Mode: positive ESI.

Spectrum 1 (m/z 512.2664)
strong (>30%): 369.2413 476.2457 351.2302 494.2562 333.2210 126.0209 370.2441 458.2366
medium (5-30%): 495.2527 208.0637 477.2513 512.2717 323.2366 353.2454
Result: Fragments: 494.2562 C26H40NO6S+, 476.2457 C26H38NO5S+, 458.2366 C26H36NO4S+, 369.2413 C24H33O3+, 351.2302 C24H31O2+, 126.0209 C2H8NO3S+. The ion is C26H42NO7S+. Likely class: Steroids and steroid derivatives. RT = 229 s

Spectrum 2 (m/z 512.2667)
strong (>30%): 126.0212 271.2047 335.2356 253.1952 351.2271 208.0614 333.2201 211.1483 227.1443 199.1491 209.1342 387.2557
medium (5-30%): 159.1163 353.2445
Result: The ion is C26H42NO7S+. Likely class: Steroids and steroid derivatives. RT = 238 s

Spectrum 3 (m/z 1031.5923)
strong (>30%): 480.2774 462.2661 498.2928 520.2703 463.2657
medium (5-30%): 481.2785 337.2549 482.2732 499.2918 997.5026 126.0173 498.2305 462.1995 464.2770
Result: Main product ions: 464.2770 C29H38NO4+, 126.0173 C5H4NO3+. Best ion formula, uncertain: C52H91N2O14S2+. Likely class: Steroids and steroid derivatives. RT = 250 s

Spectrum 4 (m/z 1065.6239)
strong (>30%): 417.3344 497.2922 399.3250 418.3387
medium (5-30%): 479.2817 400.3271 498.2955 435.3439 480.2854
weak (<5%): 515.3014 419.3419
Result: The ion is C54H97O16S2+. Likely class: Steroids and steroid derivatives. RT = 286 s.
Chance of each structure for C27H48O8S [2M+H]+: 5b-Cyprinol sulfate, CC(CCCC(CO)COS(=O)(=O)O)C1CCC2C3C(O)CC4CC(O)CCC4(C)C3CC(O)C12C, p=0.24; CC(CCCC(CO)COS(=O)(=O)O)C1CCC2C3C(O)CC4CC(O)CCC4(C)C3C(O)CC12C, p=0.07; CC(CCCC(C)(O)COS(=O)(=O)O)C1CCC2C3C(O)CC4CC(O)CCC4(C)C3CC(O)C12C, p=0.03; not listed, p=0.66

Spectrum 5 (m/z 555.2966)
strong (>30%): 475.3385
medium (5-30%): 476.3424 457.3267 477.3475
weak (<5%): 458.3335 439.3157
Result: Ion C27H48NaO8S+, likely [M+Na]+ of C27H48O8S; structure open. Likely class: Steroids and steroid derivatives. RT = 287 s

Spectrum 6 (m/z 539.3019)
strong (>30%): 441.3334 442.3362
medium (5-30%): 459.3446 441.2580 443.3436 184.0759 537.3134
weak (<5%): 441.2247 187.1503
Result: Fragment formulas: 459.3446 C27H48NaO4+, 441.3334 C27H46NaO3+. Ion C27H48NaO7S+, likely [M+Na]+ of C27H48O7S; structure open. Likely class: Steroids and steroid derivatives. RT = 328 s

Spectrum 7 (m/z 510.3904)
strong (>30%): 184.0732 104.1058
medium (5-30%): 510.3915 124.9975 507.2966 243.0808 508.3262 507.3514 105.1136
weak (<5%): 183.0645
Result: Ion C26H57NO6P+, likely [M+H]+ of C26H56NO6P; structure open. Likely class: Glycerophospholipids. RT = 396 s

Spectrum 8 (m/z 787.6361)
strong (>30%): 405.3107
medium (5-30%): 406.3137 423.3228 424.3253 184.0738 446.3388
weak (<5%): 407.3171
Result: The ion is C54H84NaO2+. Likely class: Steroids and steroid derivatives. RT = 544 s

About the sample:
Source given for the study: animalia
Mass spectrometer: maXis
Preparation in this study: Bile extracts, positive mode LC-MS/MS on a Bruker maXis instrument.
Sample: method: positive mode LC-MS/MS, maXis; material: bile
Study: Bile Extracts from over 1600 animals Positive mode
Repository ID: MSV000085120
